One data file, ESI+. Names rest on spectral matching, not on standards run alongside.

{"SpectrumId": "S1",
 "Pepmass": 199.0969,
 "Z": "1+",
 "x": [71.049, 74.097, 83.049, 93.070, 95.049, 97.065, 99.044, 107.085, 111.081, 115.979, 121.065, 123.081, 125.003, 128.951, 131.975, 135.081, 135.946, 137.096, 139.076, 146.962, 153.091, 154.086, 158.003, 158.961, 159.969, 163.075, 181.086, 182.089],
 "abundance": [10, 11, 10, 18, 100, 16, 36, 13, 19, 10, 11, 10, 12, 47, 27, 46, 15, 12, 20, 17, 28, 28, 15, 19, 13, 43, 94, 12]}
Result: The ion is C10H15O4+. Elutes at 78 s.
Peak formulas, by exact mass: m/z 71.049 C4H7O+ | m/z 83.049 C5H7O+ | m/z 93.070 C7H9+ | m/z 95.049 C6H7O+ | m/z 97.065 C6H9O+ | m/z 99.044 C5H7O2+ | m/z 107.085 C8H11+ loss of C2H4O4 | m/z 111.081 C7H11O+ loss of C3H4O3 | m/z 121.065 C8H9O+ loss of C2H6O3 | m/z 123.081 C8H11O+ loss of C2H4O3 | m/z 135.081 C9H11O+ loss of CH2O2 + H2O | m/z 137.096 C9H13O+ loss of CH2O3 | m/z 139.076 C8H11O2+ loss of C2H4O2 | m/z 153.091 C9H13O2+ loss of CH2O2 | m/z 163.075 C10H11O2+ loss of 2 H2O | m/z 181.086 C10H13O3+ loss of H2O

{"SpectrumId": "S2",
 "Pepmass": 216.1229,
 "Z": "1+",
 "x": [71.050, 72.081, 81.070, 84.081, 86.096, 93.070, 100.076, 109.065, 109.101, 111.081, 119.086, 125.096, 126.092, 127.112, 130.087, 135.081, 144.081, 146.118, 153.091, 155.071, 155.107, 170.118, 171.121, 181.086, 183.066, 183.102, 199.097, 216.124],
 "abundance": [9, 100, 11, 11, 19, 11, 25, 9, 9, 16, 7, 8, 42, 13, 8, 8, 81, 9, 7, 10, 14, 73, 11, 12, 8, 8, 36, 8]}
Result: C10H18NO4+; most likely C10H17NO4 as [M+H]+. No structure assigned. Elutes at 120 s.
Peak formulas, by exact mass: m/z 71.050 C4H7O+ | m/z 72.081 C4H10N+ | m/z 81.070 C6H9+ | m/z 84.081 C5H10N+ | m/z 86.096 C5H12N+ | m/z 93.070 C7H9+ | m/z 100.076 C5H10NO+ | m/z 109.065 C7H9O+ | m/z 109.101 C8H13+ | m/z 111.081 C7H11O+ | m/z 119.086 C9H11+ loss of CH7NO4 | m/z 125.096 C8H13O+ loss of C2H5NO3 | m/z 126.092 C7H12NO+ loss of C3H6O3 | m/z 127.112 C8H15O+ loss of C2H3NO3 | m/z 130.087 C6H12NO2+ loss of C4H6O2 | m/z 135.081 C9H11O+ loss of CH7NO3 | m/z 144.081 C10H10N+ loss of H8O4 | m/z 146.118 C7H16NO2+ loss of C3H2O2 | m/z 153.091 C9H13O2+ loss of CH5NO2 | m/z 155.071 C8H11O3+ loss of C2H7NO | m/z 155.107 C9H15O2+ loss of CH3NO2 | m/z 170.118 C9H16NO2+ loss of CH2O2 | m/z 181.086 C10H13O3+ loss of H2O + NH3 | m/z 199.097 C10H15O4+ loss of NH3 | m/z 216.124 precursor
Structure candidates for C10H17NO4 [M+H]+, most likely first: 3-methyl-2-(4-oxopentanoylamino)butanoic acid, CC(=O)CCC(=O)NC(C(=O)O)C(C)C: 21% | other: 79%

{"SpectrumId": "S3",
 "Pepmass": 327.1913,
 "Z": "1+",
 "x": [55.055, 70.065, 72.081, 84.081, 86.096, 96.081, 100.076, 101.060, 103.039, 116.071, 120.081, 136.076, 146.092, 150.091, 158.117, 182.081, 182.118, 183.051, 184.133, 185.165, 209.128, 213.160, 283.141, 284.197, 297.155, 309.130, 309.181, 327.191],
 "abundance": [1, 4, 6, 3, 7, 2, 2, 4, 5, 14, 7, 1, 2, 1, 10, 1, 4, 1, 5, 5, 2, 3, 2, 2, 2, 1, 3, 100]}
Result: Tentative composition C16H27N2O5+. Elutes at 127 s.
Peak formulas, by exact mass: m/z 55.055 C4H7+ | m/z 70.065 C4H8N+ | m/z 72.081 C4H10N+ | m/z 84.081 C5H10N+ | m/z 86.096 C5H12N+ | m/z 96.081 C6H10N+ | m/z 100.076 C5H10NO+ | m/z 101.060 C5H9O2+ | m/z 103.039 C4H7O3+ | m/z 116.071 C5H10NO2+ | m/z 120.081 C8H10N+ | m/z 136.076 C8H10NO+ | m/z 150.091 C9H12NO+ | m/z 158.117 C8H16NO2+ | m/z 182.081 C9H12NO3+ | m/z 182.118 C10H16NO2+ | m/z 184.133 C10H18NO2+ | m/z 185.165 C10H21N2O+ | m/z 209.128 C11H17N2O2+ | m/z 213.160 C11H21N2O2+ | m/z 309.181 C16H25N2O4+ loss of H2O | m/z 327.191 precursor

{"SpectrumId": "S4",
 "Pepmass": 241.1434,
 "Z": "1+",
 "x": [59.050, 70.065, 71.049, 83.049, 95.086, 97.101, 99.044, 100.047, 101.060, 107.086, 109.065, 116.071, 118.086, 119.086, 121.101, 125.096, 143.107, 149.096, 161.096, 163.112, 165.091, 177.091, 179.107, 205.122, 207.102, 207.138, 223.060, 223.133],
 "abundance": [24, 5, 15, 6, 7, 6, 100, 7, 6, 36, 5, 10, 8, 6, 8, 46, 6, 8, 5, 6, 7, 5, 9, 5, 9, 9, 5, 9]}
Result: C13H21O4+; most likely C13H20O4 as [M+H]+. No structure assigned. Elutes at 164 s.
Peak formulas, by exact mass: m/z 59.050 C3H7O+ | m/z 71.049 C4H7O+ | m/z 83.049 C5H7O+ | m/z 95.086 C7H11+ | m/z 97.101 C7H13+ | m/z 99.044 C5H7O2+ | m/z 101.060 C5H9O2+ | m/z 107.086 C8H11+ | m/z 109.065 C7H9O+ | m/z 119.086 C9H11+ | m/z 121.101 C9H13+ | m/z 125.096 C8H13O+ | m/z 143.107 C8H15O2+ loss of C5H6O2 | m/z 149.096 C10H13O+ loss of C3H8O3 | m/z 161.096 C11H13O+ loss of C2H8O3 | m/z 163.112 C11H15O+ loss of C2H6O3 | m/z 165.091 C10H13O2+ loss of C3H8O2 | m/z 177.091 C11H13O2+ loss of C2H8O2 | m/z 179.107 C11H15O2+ loss of C2H6O2 | m/z 205.122 C13H17O2+ loss of 2 H2O | m/z 207.102 C12H15O3+ loss of CH6O | m/z 223.133 C13H19O3+ loss of H2O
Structure candidates for C13H20O4 [M+H]+, most likely first: 6,6-dimethylundecane-2,5,7,10-tetrone, CC(=O)CCC(=O)C(C)(C)C(=O)CCC(C)=O (in silico): 13% | tridecane-2,5,9,12-tetrone, CC(=O)CCC(=O)CCCC(=O)CCC(C)=O: 8% | CC12CCC3(OO1)C(C)(C)CCC(=O)C3(C)O2: 3% | other: 76%

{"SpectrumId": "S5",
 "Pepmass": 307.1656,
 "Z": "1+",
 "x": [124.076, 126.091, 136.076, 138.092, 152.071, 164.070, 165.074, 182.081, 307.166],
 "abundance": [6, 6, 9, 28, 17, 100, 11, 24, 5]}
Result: The ion is C16H23N2O4+. Elutes at 171 s.
Peak formulas, by exact mass: m/z 124.076 C7H10NO+ | m/z 126.091 C7H12NO+ | m/z 136.076 C8H10NO+ | m/z 138.092 C8H12NO+ | m/z 152.071 C8H10NO2+ | m/z 164.070 C9H10NO2+ | m/z 182.081 C9H12NO3+ | m/z 307.166 precursor

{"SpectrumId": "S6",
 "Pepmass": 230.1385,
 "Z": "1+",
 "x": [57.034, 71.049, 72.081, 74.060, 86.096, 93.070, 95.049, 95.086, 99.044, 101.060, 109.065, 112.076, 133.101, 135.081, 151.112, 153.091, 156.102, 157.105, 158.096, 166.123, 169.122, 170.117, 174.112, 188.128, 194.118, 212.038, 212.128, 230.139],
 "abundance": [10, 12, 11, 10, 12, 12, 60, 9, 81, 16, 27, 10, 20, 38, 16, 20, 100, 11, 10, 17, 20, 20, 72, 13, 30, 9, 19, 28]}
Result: C11H20NO4+; most likely C11H19NO4 as [M+H]+. No structure assigned. Elutes at 132 s.
Peak formulas, by exact mass: m/z 57.034 C3H5O+ | m/z 71.049 C4H7O+ | m/z 72.081 C4H10N+ | m/z 74.060 C3H8NO+ | m/z 86.096 C5H12N+ | m/z 93.070 C7H9+ | m/z 95.049 C6H7O+ | m/z 95.086 C7H11+ | m/z 99.044 C5H7O2+ | m/z 101.060 C5H9O2+ | m/z 109.065 C7H9O+ | m/z 112.076 C6H10NO+ | m/z 133.101 C10H13+ loss of CH7NO4 | m/z 135.081 C9H11O+ loss of C2H9NO3 | m/z 151.112 C10H15O+ loss of CH5NO3 | m/z 153.091 C9H13O2+ loss of C2H7NO2 | m/z 156.102 C8H14NO2+ loss of C3H6O2 | m/z 158.096 C11H12N+ loss of H8O4 | m/z 166.123 C10H16NO+ loss of CH2O2 + H2O | m/z 169.122 C10H17O2+ loss of CH3NO2 | m/z 170.117 C9H16NO2+ loss of C2H4O2 | m/z 174.112 C8H16NO3+ loss of C3H4O | m/z 188.128 C9H18NO3+ loss of C2H2O | m/z 194.118 C11H16NO2+ loss of 2 H2O | m/z 212.128 C11H18NO3+ loss of H2O | m/z 230.139 precursor

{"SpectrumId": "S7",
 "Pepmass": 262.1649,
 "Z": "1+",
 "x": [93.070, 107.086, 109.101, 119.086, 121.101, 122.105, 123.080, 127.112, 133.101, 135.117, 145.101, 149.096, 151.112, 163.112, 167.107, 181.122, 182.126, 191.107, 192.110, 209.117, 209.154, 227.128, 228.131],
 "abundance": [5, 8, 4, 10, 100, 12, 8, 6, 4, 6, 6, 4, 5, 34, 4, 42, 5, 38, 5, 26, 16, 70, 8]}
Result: The ion is C12H24NO5+. Elutes at 156 s.
Peak formulas, by exact mass: m/z 93.070 C7H9+ | m/z 107.086 C8H11+ | m/z 109.101 C8H13+ | m/z 119.086 C9H11+ | m/z 121.101 C9H13+ | m/z 123.080 C8H11O+ | m/z 127.112 C8H15O+ | m/z 133.101 C10H13+ | m/z 135.117 C10H15+ | m/z 145.101 C11H13+ | m/z 149.096 C10H13O+ | m/z 151.112 C10H15O+ | m/z 163.112 C11H15O+ loss of CH9NO4 | m/z 167.107 C10H15O2+ loss of C2H9NO3 | m/z 181.122 C11H17O2+ loss of CH7NO3 | m/z 191.107 C12H15O2+ loss of H9NO3 | m/z 209.117 C12H17O3+ loss of 2 H2O + NH3 | m/z 227.128 C12H19O4+ loss of H2O + NH3

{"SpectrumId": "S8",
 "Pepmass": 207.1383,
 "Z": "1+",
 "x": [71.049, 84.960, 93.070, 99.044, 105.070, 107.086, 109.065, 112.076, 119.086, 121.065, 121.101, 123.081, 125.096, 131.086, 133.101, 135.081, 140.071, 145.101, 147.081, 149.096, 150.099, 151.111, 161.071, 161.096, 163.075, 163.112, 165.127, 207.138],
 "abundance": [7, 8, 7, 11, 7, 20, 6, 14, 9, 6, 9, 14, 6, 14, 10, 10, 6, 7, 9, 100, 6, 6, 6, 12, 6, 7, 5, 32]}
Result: The ion is C13H19O2+. Elutes at 151 s.
Peak formulas, by exact mass: m/z 71.049 C4H7O+ | m/z 93.070 C7H9+ | m/z 99.044 C5H7O2+ | m/z 105.070 C8H9+ | m/z 107.086 C8H11+ | m/z 109.065 C7H9O+ loss of C6H10O | m/z 119.086 C9H11+ loss of C4H8O2 | m/z 121.065 C8H9O+ loss of C5H10O | m/z 121.101 C9H13+ loss of C4H6O2 | m/z 123.081 C8H11O+ loss of C5H8O | m/z 125.096 C8H13O+ loss of C5H6O | m/z 131.086 C10H11+ loss of C3H8O2 | m/z 133.101 C10H13+ loss of C3H6O2 | m/z 135.081 C9H11O+ loss of C4H8O | m/z 145.101 C11H13+ loss of C2H6O2 | m/z 147.081 C10H11O+ loss of C3H8O | m/z 149.096 C10H13O+ loss of C3H6O | m/z 151.111 C10H15O+ loss of C3H4O | m/z 161.096 C11H13O+ loss of C2H6O | m/z 163.075 C10H11O2+ loss of C3H8 | m/z 163.112 C11H15O+ loss of C2H4O | m/z 165.127 C11H17O+ loss of C2H2O | m/z 207.138 precursor

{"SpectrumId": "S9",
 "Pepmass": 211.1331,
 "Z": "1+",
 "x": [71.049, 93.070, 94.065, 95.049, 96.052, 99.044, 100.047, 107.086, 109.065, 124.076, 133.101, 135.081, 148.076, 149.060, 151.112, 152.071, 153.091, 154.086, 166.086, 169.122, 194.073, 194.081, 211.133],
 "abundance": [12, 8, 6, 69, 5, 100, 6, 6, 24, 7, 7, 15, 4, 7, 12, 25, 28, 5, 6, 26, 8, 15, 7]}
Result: The ion is C12H19O3+. Elutes at 136 s.
Peak formulas, by exact mass: m/z 71.049 C4H7O+ | m/z 93.070 C7H9+ | m/z 95.049 C6H7O+ | m/z 99.044 C5H7O2+ | m/z 107.086 C8H11+ | m/z 109.065 C7H9O+ | m/z 133.101 C10H13+ loss of C2H6O3 | m/z 135.081 C9H11O+ loss of C3H8O2 | m/z 149.060 C9H9O2+ loss of C3H10O | m/z 151.112 C10H15O+ loss of C2H4O2 | m/z 153.091 C9H13O2+ loss of C3H6O | m/z 169.122 C10H17O2+ loss of C2H2O | m/z 211.133 precursor

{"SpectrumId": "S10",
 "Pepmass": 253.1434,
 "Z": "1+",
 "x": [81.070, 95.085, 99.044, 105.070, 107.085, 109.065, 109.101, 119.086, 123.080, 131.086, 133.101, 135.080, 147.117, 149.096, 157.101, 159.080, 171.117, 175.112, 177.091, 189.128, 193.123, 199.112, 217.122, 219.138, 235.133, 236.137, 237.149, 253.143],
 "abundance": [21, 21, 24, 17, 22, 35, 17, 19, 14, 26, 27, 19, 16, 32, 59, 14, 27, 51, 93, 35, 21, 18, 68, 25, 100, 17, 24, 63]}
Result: The ion is C14H21O4+. Elutes at 175 s.
Peak formulas, by exact mass: m/z 81.070 C6H9+ | m/z 95.085 C7H11+ | m/z 99.044 C5H7O2+ | m/z 105.070 C8H9+ | m/z 107.085 C8H11+ | m/z 109.065 C7H9O+ | m/z 109.101 C8H13+ | m/z 119.086 C9H11+ | m/z 123.080 C8H11O+ | m/z 131.086 C10H11+ | m/z 133.101 C10H13+ | m/z 135.080 C9H11O+ | m/z 147.117 C11H15+ | m/z 149.096 C10H13O+ | m/z 157.101 C12H13+ loss of C2H8O4 | m/z 159.080 C11H11O+ loss of C3H10O3 | m/z 171.117 C13H15+ loss of CH6O4 | m/z 175.112 C12H15O+ loss of C2H6O3 | m/z 177.091 C11H13O2+ loss of C3H8O2 | m/z 189.128 C13H17O+ loss of CH2O2 + H2O | m/z 193.123 C12H17O2+ loss of C2H4O2 | m/z 199.112 C14H15O+ loss of 3 H2O | m/z 217.122 C14H17O2+ loss of 2 H2O | m/z 235.133 C14H19O3+ loss of H2O | m/z 253.143 precursor

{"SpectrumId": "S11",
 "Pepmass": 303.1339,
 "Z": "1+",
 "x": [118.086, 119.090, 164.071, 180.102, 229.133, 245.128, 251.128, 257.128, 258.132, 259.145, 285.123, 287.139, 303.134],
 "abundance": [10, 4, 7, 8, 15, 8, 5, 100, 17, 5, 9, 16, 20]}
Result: C16H19N2O4+; most likely C16H18N2O4 as [M+H]+. No structure assigned. Elutes at 164 s.
Peak formulas, by exact mass: m/z 118.086 C5H12NO2+ | m/z 164.071 C9H10NO2+ | m/z 180.102 C10H14NO2+ | m/z 229.133 C14H17N2O+ loss of C2H2O3 | m/z 245.128 C14H17N2O2+ loss of C2H2O2 | m/z 257.128 C15H17N2O2+ loss of CH2O2 | m/z 259.145 C15H19N2O2+ loss of CO2 | m/z 285.123 C16H17N2O3+ loss of H2O | m/z 303.134 precursor

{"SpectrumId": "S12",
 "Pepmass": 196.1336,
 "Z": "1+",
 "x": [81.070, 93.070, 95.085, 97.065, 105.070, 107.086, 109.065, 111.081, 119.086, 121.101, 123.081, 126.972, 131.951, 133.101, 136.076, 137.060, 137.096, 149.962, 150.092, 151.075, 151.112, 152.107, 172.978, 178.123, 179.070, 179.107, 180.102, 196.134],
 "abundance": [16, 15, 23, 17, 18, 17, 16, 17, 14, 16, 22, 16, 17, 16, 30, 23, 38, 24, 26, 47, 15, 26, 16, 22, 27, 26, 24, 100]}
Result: The ion is C11H18NO2+. Elutes at 150 s.
Peak formulas, by exact mass: m/z 81.070 C6H9+ | m/z 93.070 C7H9+ | m/z 95.085 C7H11+ | m/z 97.065 C6H9O+ loss of C5H9NO | m/z 105.070 C8H9+ loss of C3H9NO2 | m/z 107.086 C8H11+ loss of C3H7NO2 | m/z 109.065 C7H9O+ loss of C4H9NO | m/z 111.081 C7H11O+ loss of C4H7NO | m/z 119.086 C9H11+ loss of C2H7NO2 | m/z 121.101 C9H13+ loss of C2H5NO2 | m/z 123.081 C8H11O+ loss of C3H7NO | m/z 133.101 C10H13+ loss of CH5NO2 | m/z 136.076 C8H10NO+ loss of C3H8O | m/z 137.060 C8H9O2+ loss of C3H9N | m/z 137.096 C9H13O+ loss of C2H5NO | m/z 150.092 C9H12NO+ loss of C2H6O | m/z 151.075 C9H11O2+ loss of C2H7N | m/z 151.112 C10H15O+ loss of CH3NO | m/z 152.107 C9H14NO+ loss of C2H4O | m/z 178.123 C11H16NO+ loss of H2O | m/z 179.107 C11H15O2+ loss of NH3 | m/z 180.102 C10H14NO2+ loss of CH4 | m/z 196.134 precursor

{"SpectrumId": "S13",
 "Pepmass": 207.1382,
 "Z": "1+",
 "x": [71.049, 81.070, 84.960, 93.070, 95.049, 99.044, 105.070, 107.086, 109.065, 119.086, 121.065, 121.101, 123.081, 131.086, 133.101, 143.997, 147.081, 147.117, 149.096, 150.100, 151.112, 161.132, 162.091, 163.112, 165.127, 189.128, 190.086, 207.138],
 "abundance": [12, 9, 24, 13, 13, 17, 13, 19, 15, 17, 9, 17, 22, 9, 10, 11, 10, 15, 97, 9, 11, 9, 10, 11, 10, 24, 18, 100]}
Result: The ion is C13H19O2+. Elutes at 178 s.
Peak formulas, by exact mass: m/z 71.049 C4H7O+ | m/z 81.070 C6H9+ | m/z 93.070 C7H9+ | m/z 95.049 C6H7O+ | m/z 99.044 C5H7O2+ | m/z 105.070 C8H9+ | m/z 107.086 C8H11+ | m/z 109.065 C7H9O+ loss of C6H10O | m/z 119.086 C9H11+ loss of C4H8O2 | m/z 121.065 C8H9O+ loss of C5H10O | m/z 121.101 C9H13+ loss of C4H6O2 | m/z 123.081 C8H11O+ loss of C5H8O | m/z 131.086 C10H11+ loss of C3H8O2 | m/z 133.101 C10H13+ loss of C3H6O2 | m/z 147.081 C10H11O+ loss of C3H8O | m/z 147.117 C11H15+ loss of C2H4O2 | m/z 149.096 C10H13O+ loss of C3H6O | m/z 151.112 C10H15O+ loss of C3H4O | m/z 161.132 C12H17+ loss of CH2O2 | m/z 163.112 C11H15O+ loss of C2H4O | m/z 165.127 C11H17O+ loss of C2H2O | m/z 189.128 C13H17O+ loss of H2O | m/z 207.138 precursor

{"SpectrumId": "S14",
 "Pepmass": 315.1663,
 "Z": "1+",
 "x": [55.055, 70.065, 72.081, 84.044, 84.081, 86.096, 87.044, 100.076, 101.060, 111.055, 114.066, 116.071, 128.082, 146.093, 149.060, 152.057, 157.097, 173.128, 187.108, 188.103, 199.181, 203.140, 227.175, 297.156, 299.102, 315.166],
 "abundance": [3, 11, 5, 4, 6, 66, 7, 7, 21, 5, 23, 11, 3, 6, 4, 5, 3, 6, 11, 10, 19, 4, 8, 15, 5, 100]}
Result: Tentative composition C13H23N4O5+. Elutes at 78 s.
Peak formulas, by exact mass: m/z 55.055 C4H7+ | m/z 70.065 C4H8N+ | m/z 72.081 C4H10N+ | m/z 84.044 C4H6NO+ | m/z 84.081 C5H10N+ | m/z 86.096 C5H12N+ | m/z 87.044 C4H7O2+ | m/z 100.076 C5H10NO+ | m/z 101.060 C5H9O2+ | m/z 111.055 C5H7N2O+ | m/z 114.066 C4H8N3O+ | m/z 116.071 C5H10NO2+ | m/z 128.082 C5H10N3O+ | m/z 146.093 C5H12N3O2+ | m/z 149.060 C9H9O2+ | m/z 157.097 C7H13N2O2+ | m/z 173.128 C8H17N2O2+ | m/z 187.108 C8H15N2O3+ | m/z 188.103 C7H14N3O3+ | m/z 199.181 C11H23N2O+ | m/z 203.140 C9H19N2O3+ | m/z 227.175 C12H23N2O2+ loss of CN2O3 | m/z 297.156 C13H21N4O4+ loss of H2O | m/z 315.166 precursor

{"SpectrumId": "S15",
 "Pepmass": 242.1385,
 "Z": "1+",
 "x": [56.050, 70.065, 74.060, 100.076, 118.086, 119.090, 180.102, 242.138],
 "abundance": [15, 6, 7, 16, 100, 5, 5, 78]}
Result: The ion is C12H20NO4+. Likely class: Phenol ethers. Elutes at 97 s.
Peak formulas, by exact mass: m/z 56.050 C3H6N+ | m/z 70.065 C4H8N+ | m/z 74.060 C3H8NO+ | m/z 100.076 C5H10NO+ | m/z 118.086 C5H12NO2+ | m/z 180.102 C10H14NO2+ loss of C2H6O2 | m/z 242.138 precursor

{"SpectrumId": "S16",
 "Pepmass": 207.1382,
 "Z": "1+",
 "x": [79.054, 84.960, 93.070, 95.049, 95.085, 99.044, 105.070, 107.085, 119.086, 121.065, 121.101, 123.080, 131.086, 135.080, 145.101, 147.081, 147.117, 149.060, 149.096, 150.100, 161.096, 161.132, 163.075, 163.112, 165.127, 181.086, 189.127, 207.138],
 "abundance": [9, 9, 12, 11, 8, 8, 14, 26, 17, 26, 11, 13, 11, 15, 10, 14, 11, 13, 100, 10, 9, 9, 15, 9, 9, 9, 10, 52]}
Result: The ion is C13H19O2+. Elutes at 140 s.
Peak formulas, by exact mass: m/z 79.054 C6H7+ | m/z 93.070 C7H9+ | m/z 95.049 C6H7O+ | m/z 95.085 C7H11+ | m/z 99.044 C5H7O2+ | m/z 105.070 C8H9+ | m/z 107.085 C8H11+ | m/z 119.086 C9H11+ loss of C4H8O2 | m/z 121.065 C8H9O+ loss of C5H10O | m/z 121.101 C9H13+ loss of C4H6O2 | m/z 123.080 C8H11O+ loss of C5H8O | m/z 131.086 C10H11+ loss of C3H8O2 | m/z 135.080 C9H11O+ loss of C4H8O | m/z 145.101 C11H13+ loss of C2H6O2 | m/z 147.081 C10H11O+ loss of C3H8O | m/z 147.117 C11H15+ loss of C2H4O2 | m/z 149.060 C9H9O2+ loss of C4H10 | m/z 149.096 C10H13O+ loss of C3H6O | m/z 161.096 C11H13O+ loss of C2H6O | m/z 161.132 C12H17+ loss of CH2O2 | m/z 163.075 C10H11O2+ loss of C3H8 | m/z 163.112 C11H15O+ loss of C2H4O | m/z 165.127 C11H17O+ loss of C2H2O | m/z 189.127 C13H17O+ loss of H2O | m/z 207.138 precursor

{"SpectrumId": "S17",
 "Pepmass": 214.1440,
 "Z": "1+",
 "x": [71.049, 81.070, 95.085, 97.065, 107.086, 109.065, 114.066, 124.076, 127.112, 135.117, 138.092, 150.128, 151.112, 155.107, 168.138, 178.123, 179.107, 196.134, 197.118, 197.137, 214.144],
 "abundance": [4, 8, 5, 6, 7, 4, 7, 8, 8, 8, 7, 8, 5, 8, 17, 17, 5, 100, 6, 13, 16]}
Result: The ion is C11H20NO3+. Elutes at 147 s.
Peak formulas, by exact mass: m/z 71.049 C4H7O+ | m/z 81.070 C6H9+ | m/z 95.085 C7H11+ | m/z 97.065 C6H9O+ | m/z 107.086 C8H11+ | m/z 109.065 C7H9O+ | m/z 124.076 C7H10NO+ loss of C4H10O2 | m/z 127.112 C8H15O+ loss of C3H5NO2 | m/z 135.117 C10H15+ loss of CH5NO3 | m/z 138.092 C8H12NO+ loss of C3H8O2 | m/z 150.128 C10H16N+ loss of CH2O2 + H2O | m/z 151.112 C10H15O+ loss of CH5NO2 | m/z 155.107 C9H15O2+ loss of C2H5NO | m/z 168.138 C10H18NO+ loss of CH2O2 | m/z 178.123 C11H16NO+ loss of 2 H2O | m/z 179.107 C11H15O2+ loss of H2O + NH3 | m/z 196.134 C11H18NO2+ loss of H2O | m/z 197.118 C11H17O3+ loss of NH3 | m/z 214.144 precursor

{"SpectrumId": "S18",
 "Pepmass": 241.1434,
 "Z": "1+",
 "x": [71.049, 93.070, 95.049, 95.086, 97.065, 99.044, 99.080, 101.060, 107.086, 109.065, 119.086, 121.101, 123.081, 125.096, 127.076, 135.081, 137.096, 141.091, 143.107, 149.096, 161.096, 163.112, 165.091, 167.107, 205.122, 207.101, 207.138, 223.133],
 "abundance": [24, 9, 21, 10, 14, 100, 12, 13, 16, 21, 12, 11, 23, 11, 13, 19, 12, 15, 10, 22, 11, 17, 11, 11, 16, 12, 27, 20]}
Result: The ion is C13H21O4+. Elutes at 148 s.
Peak formulas, by exact mass: m/z 71.049 C4H7O+ | m/z 93.070 C7H9+ | m/z 95.049 C6H7O+ | m/z 95.086 C7H11+ | m/z 97.065 C6H9O+ | m/z 99.044 C5H7O2+ | m/z 99.080 C6H11O+ | m/z 101.060 C5H9O2+ | m/z 107.086 C8H11+ | m/z 109.065 C7H9O+ | m/z 119.086 C9H11+ | m/z 121.101 C9H13+ | m/z 123.081 C8H11O+ | m/z 125.096 C8H13O+ | m/z 127.076 C7H11O2+ | m/z 135.081 C9H11O+ | m/z 137.096 C9H13O+ | m/z 141.091 C8H13O2+ | m/z 143.107 C8H15O2+ loss of C5H6O2 | m/z 149.096 C10H13O+ loss of C3H8O3 | m/z 161.096 C11H13O+ loss of C2H8O3 | m/z 163.112 C11H15O+ loss of C2H6O3 | m/z 165.091 C10H13O2+ loss of C3H8O2 | m/z 167.107 C10H15O2+ loss of C3H6O2 | m/z 205.122 C13H17O2+ loss of 2 H2O | m/z 207.101 C12H15O3+ loss of CH6O | m/z 223.133 C13H19O3+ loss of H2O

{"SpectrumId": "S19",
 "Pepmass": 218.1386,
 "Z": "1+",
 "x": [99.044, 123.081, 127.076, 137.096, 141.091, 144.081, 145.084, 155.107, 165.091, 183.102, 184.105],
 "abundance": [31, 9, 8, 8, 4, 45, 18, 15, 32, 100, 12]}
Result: C10H20NO4+; most likely C10H16O4 as [M+NH4]+. No structure assigned. Elutes at 109 s.
Peak formulas, by exact mass: m/z 99.044 C5H7O2+ | m/z 123.081 C8H11O+ loss of C2H9NO3 | m/z 127.076 C7H11O2+ loss of C3H9NO2 | m/z 137.096 C9H13O+ loss of CH7NO3 | m/z 141.091 C8H13O2+ loss of C2H7NO2 | m/z 155.107 C9H15O2+ loss of CH5NO2 | m/z 165.091 C10H13O2+ loss of 2 H2O + NH3 | m/z 183.102 C10H15O3+ loss of H2O + NH3
Structure candidates for C10H16O4 [M+NH4]+, most likely first: 6,9-dioxo-decanoic acid, CC(=O)CCC(=O)CCCCC(=O)O: 44% | other: 56%

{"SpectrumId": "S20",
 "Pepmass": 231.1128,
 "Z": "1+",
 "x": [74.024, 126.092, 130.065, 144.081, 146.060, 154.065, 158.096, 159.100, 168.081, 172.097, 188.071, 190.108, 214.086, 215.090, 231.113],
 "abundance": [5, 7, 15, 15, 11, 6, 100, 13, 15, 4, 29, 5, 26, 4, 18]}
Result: Level 2: Tetrahydroharman-3-carboxylic acid | C13H14N2O2 | [M+H]+ | CC1NC(C(=O)O)Cc2c1[nH]c1ccccc21 Stereochemistry is not determined. Elutes at 124 s.
Peak formulas, by exact mass: m/z 74.024 C2H4NO2+ | m/z 130.065 C9H8N+ indolylmethyl (quinolinium) | m/z 144.081 C10H10N+ loss of C3H5NO2 | m/z 146.060 C9H8NO+ loss of C4H7NO | m/z 154.065 C11H8N+ loss of C2H7NO2 | m/z 158.096 C11H12N+ loss of C2H3NO2 | m/z 168.081 C12H10N+ loss of CH5NO2 | m/z 188.071 C11H10NO2+ loss of C2H5N | m/z 214.086 C13H12NO2+ loss of NH3 | m/z 231.113 precursor

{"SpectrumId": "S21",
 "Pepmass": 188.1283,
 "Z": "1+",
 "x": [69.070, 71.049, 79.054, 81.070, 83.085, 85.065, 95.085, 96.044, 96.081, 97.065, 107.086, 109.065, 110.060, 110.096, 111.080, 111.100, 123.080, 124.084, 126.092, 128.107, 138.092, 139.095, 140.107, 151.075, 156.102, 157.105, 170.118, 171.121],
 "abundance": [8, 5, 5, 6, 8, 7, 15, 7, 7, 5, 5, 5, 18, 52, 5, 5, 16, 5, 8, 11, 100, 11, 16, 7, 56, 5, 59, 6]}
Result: C9H18NO3+; most likely C9H17NO3 as [M+H]+. No structure assigned. Elutes at 134 s.
Peak formulas, by exact mass: m/z 69.070 C5H9+ | m/z 71.049 C4H7O+ | m/z 79.054 C6H7+ | m/z 81.070 C6H9+ | m/z 83.085 C6H11+ | m/z 85.065 C5H9O+ | m/z 95.085 C7H11+ loss of C2H7NO3 | m/z 96.044 C5H6NO+ loss of C4H12O2 | m/z 96.081 C6H10N+ loss of C3H8O3 | m/z 97.065 C6H9O+ loss of C3H9NO2 | m/z 107.086 C8H11+ loss of CH7NO3 | m/z 109.065 C7H9O+ loss of C2H9NO2 | m/z 110.060 C6H8NO+ loss of C3H10O2 | m/z 110.096 C7H12N+ loss of C2H6O3 | m/z 111.080 C7H11O+ loss of C2H7NO2 | m/z 123.080 C8H11O+ loss of CH7NO2 | m/z 126.092 C7H12NO+ loss of C2H6O2 | m/z 128.107 C7H14NO+ loss of C2H4O2 | m/z 138.092 C8H12NO+ loss of CH6O2 | m/z 140.107 C8H14NO+ loss of CH4O2 | m/z 156.102 C8H14NO2+ loss of CH4O | m/z 170.118 C9H16NO2+ loss of H2O

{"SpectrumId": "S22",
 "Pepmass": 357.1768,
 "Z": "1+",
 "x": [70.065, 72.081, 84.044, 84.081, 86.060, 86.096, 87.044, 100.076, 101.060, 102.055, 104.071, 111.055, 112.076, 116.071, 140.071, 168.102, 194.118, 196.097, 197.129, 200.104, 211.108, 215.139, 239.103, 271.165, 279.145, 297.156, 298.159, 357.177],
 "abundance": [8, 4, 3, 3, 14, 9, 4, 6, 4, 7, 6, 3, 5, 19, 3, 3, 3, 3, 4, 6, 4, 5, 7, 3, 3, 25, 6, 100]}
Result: Tentative composition C15H25N4O6+. Elutes at 116 s.
Peak formulas, by exact mass: m/z 70.065 C4H8N+ | m/z 72.081 C4H10N+ | m/z 84.044 C4H6NO+ | m/z 84.081 C5H10N+ | m/z 86.060 C4H8NO+ | m/z 86.096 C5H12N+ | m/z 87.044 C4H7O2+ | m/z 100.076 C5H10NO+ | m/z 101.060 C5H9O2+ | m/z 102.055 C4H8NO2+ | m/z 104.071 C4H10NO2+ | m/z 111.055 C5H7N2O+ | m/z 112.076 C6H10NO+ | m/z 116.071 C5H10NO2+ | m/z 140.071 C7H10NO2+ | m/z 168.102 C9H14NO2+ | m/z 194.118 C11H16NO2+ | m/z 196.097 C10H14NO3+ | m/z 197.129 C10H17N2O2+ | m/z 200.104 C8H14N3O3+ | m/z 211.108 C10H15N2O3+ | m/z 215.139 C10H19N2O3+ | m/z 239.103 C11H15N2O4+ | m/z 271.165 C13H23N2O4+ loss of C2H2N2O2 | m/z 279.145 C13H19N4O3+ loss of C2H6O3 | m/z 297.156 C13H21N4O4+ loss of C2H4O2 | m/z 357.177 precursor

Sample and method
Source: Homo sapiens
Mass spectrometer: Q Exactive
Preparation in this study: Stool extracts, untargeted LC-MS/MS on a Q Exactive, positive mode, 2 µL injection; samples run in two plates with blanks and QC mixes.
Method: positive mode, Q Exactive
Material: stool
Clinical group: schizophrenia
Title: Schizophrenia and aging study
Repository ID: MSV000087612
